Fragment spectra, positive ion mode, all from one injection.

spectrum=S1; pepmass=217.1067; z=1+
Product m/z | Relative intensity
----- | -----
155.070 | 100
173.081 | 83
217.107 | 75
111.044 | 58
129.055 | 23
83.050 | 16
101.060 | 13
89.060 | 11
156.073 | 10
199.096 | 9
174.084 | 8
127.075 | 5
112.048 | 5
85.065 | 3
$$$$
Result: Composition C10H17O5+; not identified further. Possibly formed in the source. Confidence 0.99. tR 315 s.
Peak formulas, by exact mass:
217.107: precursor
199.096: C10H15O4+
173.081: C8H13O4+
129.055: C6H9O3+
127.075: C7H11O2+
111.044: C6H7O2+
101.060: C5H9O2+
89.060: C4H9O2+
83.050: C5H7O+

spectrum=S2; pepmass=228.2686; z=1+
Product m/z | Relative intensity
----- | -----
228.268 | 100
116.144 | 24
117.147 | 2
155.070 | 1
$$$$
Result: Composition C15H34N+; not identified further. Likely class: Organonitrogen compounds. Confidence 0.98. tR 289 s.
Peak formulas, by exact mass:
228.268: precursor
116.144: C7H18N+

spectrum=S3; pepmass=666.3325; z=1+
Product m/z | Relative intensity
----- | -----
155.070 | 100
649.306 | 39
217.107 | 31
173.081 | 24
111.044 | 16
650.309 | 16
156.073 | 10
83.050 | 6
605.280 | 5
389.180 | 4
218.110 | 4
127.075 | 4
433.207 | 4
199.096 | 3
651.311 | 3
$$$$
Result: Ion C30H52NO15+, likely [M+NH4]+ of C30H48O15; structure open. Likely class: Carboxylic acids and derivatives. Confidence 0.96. tR 311 s.
Peak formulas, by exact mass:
649.306: C30H49O15+
605.280: C28H45O14+
389.180: C18H29O9+
217.107: C10H17O5+
173.081: C8H13O4+
111.044: C6H7O2+
83.050: C5H7O+
Possible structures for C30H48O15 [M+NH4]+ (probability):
O=C1CCCCC(=O)OCCOCCOC(=O)CCCCC(=O)OCCOCCOC(=O)CCCCC(=O)OCCOCCO1 (in silico), p=21%
not listed, p=79%

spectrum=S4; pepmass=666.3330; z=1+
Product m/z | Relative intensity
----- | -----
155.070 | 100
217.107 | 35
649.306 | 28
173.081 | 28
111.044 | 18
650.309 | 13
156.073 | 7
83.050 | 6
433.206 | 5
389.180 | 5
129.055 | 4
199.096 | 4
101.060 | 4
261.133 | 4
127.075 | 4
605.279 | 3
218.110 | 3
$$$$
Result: Ion C30H52NO15+, likely [M+NH4]+ of C30H48O15; structure open. Likely class: Carboxylic acids and derivatives. Confidence 0.96. tR 323 s.
Peak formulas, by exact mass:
649.306: C30H49O15+
433.206: C20H33O10+
389.180: C18H29O9+
217.107: C10H17O5+
173.081: C8H13O4+
111.044: C6H7O2+
83.050: C5H7O+
Possible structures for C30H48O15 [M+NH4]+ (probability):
O=C1CCCCC(=O)OCCOCCOC(=O)CCCCC(=O)OCCOCCOC(=O)CCCCC(=O)OCCOCCO1 (in silico), p=21%
not listed, p=79%

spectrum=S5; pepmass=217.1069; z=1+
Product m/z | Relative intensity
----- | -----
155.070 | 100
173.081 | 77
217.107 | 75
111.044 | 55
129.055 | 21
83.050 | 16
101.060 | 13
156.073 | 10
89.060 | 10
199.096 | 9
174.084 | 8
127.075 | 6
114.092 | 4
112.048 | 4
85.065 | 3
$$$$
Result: Composition C10H17O5+; not identified further. Possibly formed in the source. Confidence 0.99. tR 290 s.
Peak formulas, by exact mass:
217.107: precursor
199.096: C10H15O4+
173.081: C8H13O4+
129.055: C6H9O3+
127.075: C7H11O2+
111.044: C6H7O2+
101.060: C5H9O2+
89.060: C4H9O2+
83.050: C5H7O+

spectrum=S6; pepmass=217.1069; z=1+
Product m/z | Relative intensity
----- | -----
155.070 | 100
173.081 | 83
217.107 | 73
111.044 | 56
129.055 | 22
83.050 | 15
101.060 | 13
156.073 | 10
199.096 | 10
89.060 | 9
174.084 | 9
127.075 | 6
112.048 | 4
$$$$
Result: Composition C10H17O5+; not identified further. Confidence 0.99. tR 284 s.
Peak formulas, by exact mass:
217.107: precursor
199.096: C10H15O4+
173.081: C8H13O4+
129.055: C6H9O3+
127.075: C7H11O2+
111.044: C6H7O2+
101.060: C5H9O2+
89.060: C4H9O2+
83.050: C5H7O+

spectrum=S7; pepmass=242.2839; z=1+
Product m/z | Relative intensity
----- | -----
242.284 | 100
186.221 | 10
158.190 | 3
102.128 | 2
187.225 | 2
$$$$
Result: Composition C16H36N+; not identified further. Likely class: Organonitrogen compounds. Confidence 1.00. tR 295 s.
Peak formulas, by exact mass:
242.284: precursor
186.221: C12H28N+
158.190: C10H24N+
102.128: C6H16N+

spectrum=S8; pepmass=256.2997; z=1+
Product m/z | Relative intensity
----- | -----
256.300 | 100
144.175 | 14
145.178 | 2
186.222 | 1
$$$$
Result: Composition C17H38N+; not identified further. Likely class: Organonitrogen compounds. Confidence 1.00. tR 326 s.
Peak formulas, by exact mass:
256.300: precursor
186.222: C12H28N+
144.175: C9H22N+

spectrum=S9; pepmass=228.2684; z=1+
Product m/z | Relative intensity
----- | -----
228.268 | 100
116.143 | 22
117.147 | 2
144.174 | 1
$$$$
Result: Composition C15H34N+; not identified further. Likely class: Organonitrogen compounds. Confidence 1.00. tR 282 s.
Peak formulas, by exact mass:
228.268: precursor
116.143: C7H18N+

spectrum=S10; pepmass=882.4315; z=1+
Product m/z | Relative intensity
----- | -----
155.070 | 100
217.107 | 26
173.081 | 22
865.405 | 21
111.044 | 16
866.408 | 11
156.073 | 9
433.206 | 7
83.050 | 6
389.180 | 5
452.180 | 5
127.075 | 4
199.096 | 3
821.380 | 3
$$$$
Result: Ion C40H68NO20+, likely [M+NH4]+ of C40H64O20; structure open. Confidence 0.92. tR 327 s.
Peak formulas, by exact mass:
866.408: C39H64NO20+
865.405: C40H65O20+
452.180: C18H30NO12+
433.206: C20H33O10+
389.180: C18H29O9+
217.107: C10H17O5+
173.081: C8H13O4+
111.044: C6H7O2+
83.050: C5H7O+

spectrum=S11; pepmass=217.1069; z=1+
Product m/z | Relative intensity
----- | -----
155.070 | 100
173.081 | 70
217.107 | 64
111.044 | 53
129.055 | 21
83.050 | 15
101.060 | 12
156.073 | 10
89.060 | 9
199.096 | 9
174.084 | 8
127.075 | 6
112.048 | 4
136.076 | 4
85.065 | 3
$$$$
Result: Composition C10H17O5+; not identified further. Possibly formed in the source. Confidence 0.99. tR 309 s.
Peak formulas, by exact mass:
217.107: precursor
199.096: C10H15O4+
173.081: C8H13O4+
129.055: C6H9O3+
127.075: C7H11O2+
111.044: C6H7O2+
101.060: C5H9O2+
89.060: C4H9O2+
83.050: C5H7O+

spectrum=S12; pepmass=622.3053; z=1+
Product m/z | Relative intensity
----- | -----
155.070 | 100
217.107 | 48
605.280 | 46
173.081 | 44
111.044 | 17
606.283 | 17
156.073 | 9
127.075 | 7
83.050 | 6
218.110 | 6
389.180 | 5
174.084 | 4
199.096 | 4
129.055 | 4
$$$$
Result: Ion C28H48NO14+, likely [M+NH4]+ of C28H44O14; structure open. Confidence 0.98. tR 294 s.
Peak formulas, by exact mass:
605.280: C28H45O14+
389.180: C18H29O9+
217.107: C10H17O5+
173.081: C8H13O4+
127.075: C7H11O2+
111.044: C6H7O2+
83.050: C5H7O+

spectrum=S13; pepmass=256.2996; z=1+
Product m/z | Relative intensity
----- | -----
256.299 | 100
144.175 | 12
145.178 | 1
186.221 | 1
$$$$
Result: Composition C17H38N+; not identified further. Likely class: Organonitrogen compounds. Confidence 1.00. tR 314 s.
Peak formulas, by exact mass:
256.299: precursor
186.221: C12H28N+
144.175: C9H22N+

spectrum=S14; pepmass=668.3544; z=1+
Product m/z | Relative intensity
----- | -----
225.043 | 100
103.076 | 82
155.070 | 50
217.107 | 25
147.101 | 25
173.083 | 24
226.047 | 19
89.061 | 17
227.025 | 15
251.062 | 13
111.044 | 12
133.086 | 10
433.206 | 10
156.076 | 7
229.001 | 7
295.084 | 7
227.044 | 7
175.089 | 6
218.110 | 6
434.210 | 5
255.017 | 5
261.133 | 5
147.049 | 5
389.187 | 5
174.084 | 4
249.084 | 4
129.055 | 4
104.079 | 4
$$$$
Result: Unassigned. tR 281 s.

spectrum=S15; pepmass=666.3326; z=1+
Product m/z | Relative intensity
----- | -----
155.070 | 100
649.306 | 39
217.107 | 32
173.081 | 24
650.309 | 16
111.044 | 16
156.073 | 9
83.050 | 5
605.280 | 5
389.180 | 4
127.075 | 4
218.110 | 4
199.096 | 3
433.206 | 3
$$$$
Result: Ion C30H52NO15+, likely [M+NH4]+ of C30H48O15; structure open. Confidence 0.96. tR 305 s.
Peak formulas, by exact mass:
649.306: C30H49O15+
605.280: C28H45O14+
389.180: C18H29O9+
217.107: C10H17O5+
173.081: C8H13O4+
127.075: C7H11O2+
111.044: C6H7O2+
83.050: C5H7O+
Possible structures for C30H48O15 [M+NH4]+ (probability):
O=C1CCCCC(=O)OCCOCCOC(=O)CCCCC(=O)OCCOCCOC(=O)CCCCC(=O)OCCOCCO1 (in silico), p=21%
not listed, p=79%

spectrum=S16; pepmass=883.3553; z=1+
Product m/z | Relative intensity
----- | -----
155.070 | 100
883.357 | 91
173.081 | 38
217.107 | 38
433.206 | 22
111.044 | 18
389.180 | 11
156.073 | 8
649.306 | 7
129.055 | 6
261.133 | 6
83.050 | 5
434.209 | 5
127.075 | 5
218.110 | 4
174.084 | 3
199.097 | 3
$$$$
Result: Unknown. tR 309 s.

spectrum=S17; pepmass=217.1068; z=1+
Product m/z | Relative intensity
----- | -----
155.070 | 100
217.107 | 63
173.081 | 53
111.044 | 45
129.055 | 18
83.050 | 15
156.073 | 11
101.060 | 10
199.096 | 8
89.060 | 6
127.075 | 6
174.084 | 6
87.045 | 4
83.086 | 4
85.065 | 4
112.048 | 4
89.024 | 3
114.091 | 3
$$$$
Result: Composition C10H17O5+; not identified further. Possibly formed in the source. Confidence 0.99. tR 304 s.
Peak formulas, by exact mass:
217.107: precursor
199.096: C10H15O4+
173.081: C8H13O4+
129.055: C6H9O3+
127.075: C7H11O2+
111.044: C6H7O2+
101.060: C5H9O2+
89.060: C4H9O2+
87.045: C4H7O2+
83.086: C6H11+
83.050: C5H7O+

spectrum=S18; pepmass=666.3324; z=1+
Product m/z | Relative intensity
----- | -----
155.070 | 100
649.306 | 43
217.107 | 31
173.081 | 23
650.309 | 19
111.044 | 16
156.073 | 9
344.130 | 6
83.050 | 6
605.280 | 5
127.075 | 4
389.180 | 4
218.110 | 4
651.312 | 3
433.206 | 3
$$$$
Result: Ion C30H52NO15+, likely [M+NH4]+ of C30H48O15; structure open. Confidence 0.96. tR 299 s.
Peak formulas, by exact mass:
649.306: C30H49O15+
605.280: C28H45O14+
389.180: C18H29O9+
344.130: C22H18NO3+
217.107: C10H17O5+
173.081: C8H13O4+
127.075: C7H11O2+
111.044: C6H7O2+
83.050: C5H7O+
Possible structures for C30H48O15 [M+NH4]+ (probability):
O=C1CCCCC(=O)OCCOCCOC(=O)CCCCC(=O)OCCOCCOC(=O)CCCCC(=O)OCCOCCO1 (in silico), p=21%
not listed, p=79%

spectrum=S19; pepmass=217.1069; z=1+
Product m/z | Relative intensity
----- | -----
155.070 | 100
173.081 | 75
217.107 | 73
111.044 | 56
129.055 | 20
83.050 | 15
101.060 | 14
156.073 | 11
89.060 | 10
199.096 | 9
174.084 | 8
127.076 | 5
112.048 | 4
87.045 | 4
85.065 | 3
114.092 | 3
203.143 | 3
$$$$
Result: Composition C10H17O5+; not identified further. Possibly formed in the source. Confidence 0.99. tR 325 s.
Peak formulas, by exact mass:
217.107: precursor
199.096: C10H15O4+
173.081: C8H13O4+
129.055: C6H9O3+
127.076: C7H11O2+
111.044: C6H7O2+
101.060: C5H9O2+
89.060: C4H9O2+
83.050: C5H7O+

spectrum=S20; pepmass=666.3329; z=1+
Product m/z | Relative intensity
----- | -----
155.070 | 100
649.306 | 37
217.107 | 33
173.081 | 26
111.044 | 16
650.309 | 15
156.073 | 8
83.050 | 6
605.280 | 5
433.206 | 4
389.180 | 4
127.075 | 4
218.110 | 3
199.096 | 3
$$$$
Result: Ion C30H52NO15+, likely [M+NH4]+ of C30H48O15; structure open. Likely class: Carboxylic acids and derivatives. Confidence 0.96. tR 317 s.
Peak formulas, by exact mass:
649.306: C30H49O15+
605.280: C28H45O14+
433.206: C20H33O10+
217.107: C10H17O5+
173.081: C8H13O4+
111.044: C6H7O2+
83.050: C5H7O+
Possible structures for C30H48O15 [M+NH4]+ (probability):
O=C1CCCCC(=O)OCCOCCOC(=O)CCCCC(=O)OCCOCCOC(=O)CCCCC(=O)OCCOCCO1 (in silico), p=21%
not listed, p=79%

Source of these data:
Organism: Homo sapiens
Acquired on: Q Exactive
Study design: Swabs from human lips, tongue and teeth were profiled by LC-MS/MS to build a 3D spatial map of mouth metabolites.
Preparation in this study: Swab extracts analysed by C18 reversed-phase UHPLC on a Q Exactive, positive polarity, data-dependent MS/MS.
Material: mouth swab
Method: C18 RP-UHPLC, Q Exactive, positive mode
Title: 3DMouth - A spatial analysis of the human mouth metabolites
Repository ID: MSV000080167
